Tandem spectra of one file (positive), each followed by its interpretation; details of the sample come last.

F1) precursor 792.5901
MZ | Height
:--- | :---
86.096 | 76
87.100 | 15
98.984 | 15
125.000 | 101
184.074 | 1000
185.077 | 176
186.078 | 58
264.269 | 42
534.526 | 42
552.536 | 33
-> ether phosphatidylcholine; PC O-38:6; C46H82NO7P; [M+H]+. Retention 14.8 min.
Assigned peaks: m/z 264.269 C18H34N+; m/z 184.074 C5H15NO4P+; m/z 125.000 C2H6O4P+; m/z 86.096 C5H12N+

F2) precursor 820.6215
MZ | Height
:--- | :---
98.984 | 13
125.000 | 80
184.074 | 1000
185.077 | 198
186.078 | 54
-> Lipid: PC O-40:6 (C48H86NO7P, [M+H]+). Retention 14.9 min.
Assigned peaks: m/z 184.074 C5H15NO4P+; m/z 125.000 C2H6O4P+

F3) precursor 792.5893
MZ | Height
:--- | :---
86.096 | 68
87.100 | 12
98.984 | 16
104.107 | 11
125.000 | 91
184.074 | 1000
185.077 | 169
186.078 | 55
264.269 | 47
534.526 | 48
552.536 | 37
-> [M+H]+ of PC O-38:6, C46H82NO7P (rule-based lipid annotation). Retention 14.9 min.
Assigned peaks: m/z 264.269 C18H34N+; m/z 184.074 C5H15NO4P+; m/z 125.000 C2H6O4P+; m/z 86.096 C5H12N+

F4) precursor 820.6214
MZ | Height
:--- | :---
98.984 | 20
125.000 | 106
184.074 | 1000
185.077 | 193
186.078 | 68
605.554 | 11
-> Lipid: PC O-40:6 (C48H86NO7P, [M+H]+). Retention 14.9 min.
Assigned peaks: m/z 184.074 C5H15NO4P+; m/z 125.000 C2H6O4P+

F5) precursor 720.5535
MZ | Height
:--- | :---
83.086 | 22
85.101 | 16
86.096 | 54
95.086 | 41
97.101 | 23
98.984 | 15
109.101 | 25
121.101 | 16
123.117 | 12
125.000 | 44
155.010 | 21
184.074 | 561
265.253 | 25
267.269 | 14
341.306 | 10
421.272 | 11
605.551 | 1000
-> Lipid: PC 31:0 (C39H78NO8P, [M+H]+). Retention 14.9 min.
Assigned peaks: m/z 184.074 C5H15NO4P+; m/z 125.000 C2H6O4P+; m/z 95.086 C7H11+; m/z 86.096 C5H12N+

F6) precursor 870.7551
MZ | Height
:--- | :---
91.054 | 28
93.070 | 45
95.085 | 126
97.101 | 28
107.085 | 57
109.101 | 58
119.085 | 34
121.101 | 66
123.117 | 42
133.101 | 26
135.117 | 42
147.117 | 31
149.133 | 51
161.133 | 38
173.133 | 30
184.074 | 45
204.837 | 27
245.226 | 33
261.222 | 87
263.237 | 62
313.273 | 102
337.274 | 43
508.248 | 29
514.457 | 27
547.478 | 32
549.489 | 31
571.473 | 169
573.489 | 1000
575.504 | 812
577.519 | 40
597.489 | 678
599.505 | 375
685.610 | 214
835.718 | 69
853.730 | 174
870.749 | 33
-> triacylglycerol; TG 52:5; C55H96O6; [M+NH4]+. Retention 14.9 min.
Assigned peaks: m/z 870.749 precursor; m/z 853.730 C55H97O6+; m/z 835.718 C55H95O5+; m/z 599.505 C39H67O4+; m/z 597.489 C39H65O4+; m/z 577.519 C37H69O4+; m/z 575.504 C37H67O4+; m/z 573.489 C37H65O4+; m/z 571.473 C37H63O4+; m/z 337.274 C21H37O3+; m/z 313.273 C19H37O3+; m/z 263.237 C18H31O+; m/z 261.222 C18H29O+; m/z 149.133 C11H17+; m/z 135.117 C10H15+; m/z 123.117 C9H15+; m/z 121.101 C9H13+; m/z 109.101 C8H13+; m/z 107.085 C8H11+; m/z 95.085 C7H11+; m/z 93.070 C7H9+

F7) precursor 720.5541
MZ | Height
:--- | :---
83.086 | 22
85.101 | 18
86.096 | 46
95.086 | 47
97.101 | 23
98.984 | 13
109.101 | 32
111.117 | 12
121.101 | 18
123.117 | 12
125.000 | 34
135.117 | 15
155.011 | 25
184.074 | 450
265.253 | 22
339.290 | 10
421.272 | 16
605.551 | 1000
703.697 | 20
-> The ion is C39H79NO8P+. Class: Glycerophospholipids. Confidence 1.00. Retention 15.0 min.
Assigned peaks: m/z 184.074 C5H15NO4P+; m/z 95.086 C7H11+

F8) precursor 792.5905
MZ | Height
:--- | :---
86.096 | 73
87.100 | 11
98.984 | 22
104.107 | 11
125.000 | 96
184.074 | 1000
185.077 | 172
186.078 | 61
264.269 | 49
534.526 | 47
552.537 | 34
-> Level 3: PC O-38:6 | C46H82NO7P | [M+H]+. Retention 15.0 min.
Assigned peaks: m/z 264.269 C18H34N+; m/z 184.074 C5H15NO4P+; m/z 125.000 C2H6O4P+; m/z 86.096 C5H12N+

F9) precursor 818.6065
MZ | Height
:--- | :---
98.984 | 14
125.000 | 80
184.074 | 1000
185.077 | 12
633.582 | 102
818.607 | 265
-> [M+H]+ of PC O-40:7, C48H84NO7P (rule-based lipid annotation). Retention 15.0 min.
Assigned peaks: m/z 818.607 precursor; m/z 633.582 C41H77O4+; m/z 184.074 C5H15NO4P+; m/z 125.000 C2H6O4P+

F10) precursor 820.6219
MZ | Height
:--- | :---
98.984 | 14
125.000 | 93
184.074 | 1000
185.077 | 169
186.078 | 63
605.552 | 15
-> Level 3: PC O-40:6 | C48H86NO7P | [M+H]+. Retention 15.0 min.
Assigned peaks: m/z 184.074 C5H15NO4P+; m/z 125.000 C2H6O4P+

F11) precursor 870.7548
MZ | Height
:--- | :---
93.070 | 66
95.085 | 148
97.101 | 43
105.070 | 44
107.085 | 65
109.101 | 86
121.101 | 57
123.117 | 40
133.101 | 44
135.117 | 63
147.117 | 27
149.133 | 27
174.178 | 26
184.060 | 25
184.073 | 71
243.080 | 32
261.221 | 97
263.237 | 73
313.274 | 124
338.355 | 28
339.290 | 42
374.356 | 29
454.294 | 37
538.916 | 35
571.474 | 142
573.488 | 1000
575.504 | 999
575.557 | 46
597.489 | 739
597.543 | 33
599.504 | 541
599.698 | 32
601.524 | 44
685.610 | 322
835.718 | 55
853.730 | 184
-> Lipid: TG 52:5 (C55H96O6, [M+NH4]+). Retention 15.0 min.
Assigned peaks: m/z 835.718 C55H95O5+; m/z 599.504 C39H67O4+; m/z 597.489 C39H65O4+; m/z 575.504 C37H67O4+; m/z 573.488 C37H65O4+; m/z 313.274 C19H37O3+; m/z 263.237 C18H31O+; m/z 261.221 C18H29O+; m/z 135.117 C10H15+; m/z 133.101 C10H13+; m/z 123.117 C9H15+; m/z 121.101 C9H13+; m/z 109.101 C8H13+; m/z 107.085 C8H11+; m/z 105.070 C8H9+; m/z 97.101 C7H13+; m/z 95.085 C7H11+; m/z 93.070 C7H9+

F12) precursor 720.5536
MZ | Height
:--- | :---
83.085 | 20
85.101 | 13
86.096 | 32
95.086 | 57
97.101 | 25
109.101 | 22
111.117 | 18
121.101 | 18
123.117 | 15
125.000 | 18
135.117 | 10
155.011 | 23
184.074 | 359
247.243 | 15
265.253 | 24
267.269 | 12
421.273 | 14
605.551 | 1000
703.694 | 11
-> The ion is C39H79NO8P+. Class: Glycerophospholipids. Confidence 1.00. Retention 15.0 min.
Assigned peaks: m/z 184.074 C5H15NO4P+; m/z 95.086 C7H11+

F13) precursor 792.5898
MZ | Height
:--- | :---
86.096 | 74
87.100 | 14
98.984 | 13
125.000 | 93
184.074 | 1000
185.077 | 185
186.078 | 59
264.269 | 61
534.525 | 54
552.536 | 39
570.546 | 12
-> Lipid: PC O-38:6 (C46H82NO7P, [M+H]+). Retention 15.0 min.
Assigned peaks: m/z 534.525 C35H68NO2+; m/z 264.269 C18H34N+; m/z 184.074 C5H15NO4P+; m/z 125.000 C2H6O4P+; m/z 86.096 C5H12N+

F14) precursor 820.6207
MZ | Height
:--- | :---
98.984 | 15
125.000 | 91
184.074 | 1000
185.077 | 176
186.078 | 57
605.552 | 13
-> [M+H]+ of PC O-40:6, C48H86NO7P (rule-based lipid annotation). Retention 15.0 min.
Assigned peaks: m/z 184.074 C5H15NO4P+; m/z 125.000 C2H6O4P+

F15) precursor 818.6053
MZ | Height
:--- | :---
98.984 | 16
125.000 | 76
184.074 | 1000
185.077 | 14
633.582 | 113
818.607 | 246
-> Lipid: PC O-40:7 (C48H84NO7P, [M+H]+). Retention 15.0 min.
Assigned peaks: m/z 818.607 precursor; m/z 633.582 C41H77O4+; m/z 184.074 C5H15NO4P+; m/z 125.000 C2H6O4P+

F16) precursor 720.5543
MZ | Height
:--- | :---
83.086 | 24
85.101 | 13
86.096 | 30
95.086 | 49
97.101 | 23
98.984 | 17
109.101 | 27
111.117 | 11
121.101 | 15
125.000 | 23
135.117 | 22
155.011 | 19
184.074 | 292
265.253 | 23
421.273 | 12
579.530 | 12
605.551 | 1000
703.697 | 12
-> The ion is C39H79NO8P+. Class: Glycerophospholipids. Confidence 1.00. Retention 15.1 min.
Assigned peaks: m/z 184.074 C5H15NO4P+; m/z 95.086 C7H11+

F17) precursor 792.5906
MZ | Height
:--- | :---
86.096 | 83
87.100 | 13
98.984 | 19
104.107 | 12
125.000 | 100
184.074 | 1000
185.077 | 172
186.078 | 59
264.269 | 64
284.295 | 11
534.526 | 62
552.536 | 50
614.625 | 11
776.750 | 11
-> Level 3: PC O-38:6 | C46H82NO7P | [M+H]+. Retention 15.1 min.
Assigned peaks: m/z 552.536 C35H70NO3+; m/z 264.269 C18H34N+; m/z 184.074 C5H15NO4P+; m/z 125.000 C2H6O4P+; m/z 86.096 C5H12N+

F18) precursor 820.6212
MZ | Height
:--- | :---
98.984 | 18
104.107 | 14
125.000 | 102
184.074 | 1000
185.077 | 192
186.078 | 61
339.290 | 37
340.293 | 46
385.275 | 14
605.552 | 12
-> [M+H]+ of PC O-40:6, C48H86NO7P (rule-based lipid annotation). Retention 15.1 min.
Assigned peaks: m/z 184.074 C5H15NO4P+; m/z 125.000 C2H6O4P+

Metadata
MS platform: Orbitrap Fusion Lumos
Study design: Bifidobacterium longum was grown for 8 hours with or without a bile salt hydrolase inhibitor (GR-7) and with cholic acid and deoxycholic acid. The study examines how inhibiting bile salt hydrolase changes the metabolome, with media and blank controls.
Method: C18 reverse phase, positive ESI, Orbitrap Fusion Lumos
Run type: blank
Study: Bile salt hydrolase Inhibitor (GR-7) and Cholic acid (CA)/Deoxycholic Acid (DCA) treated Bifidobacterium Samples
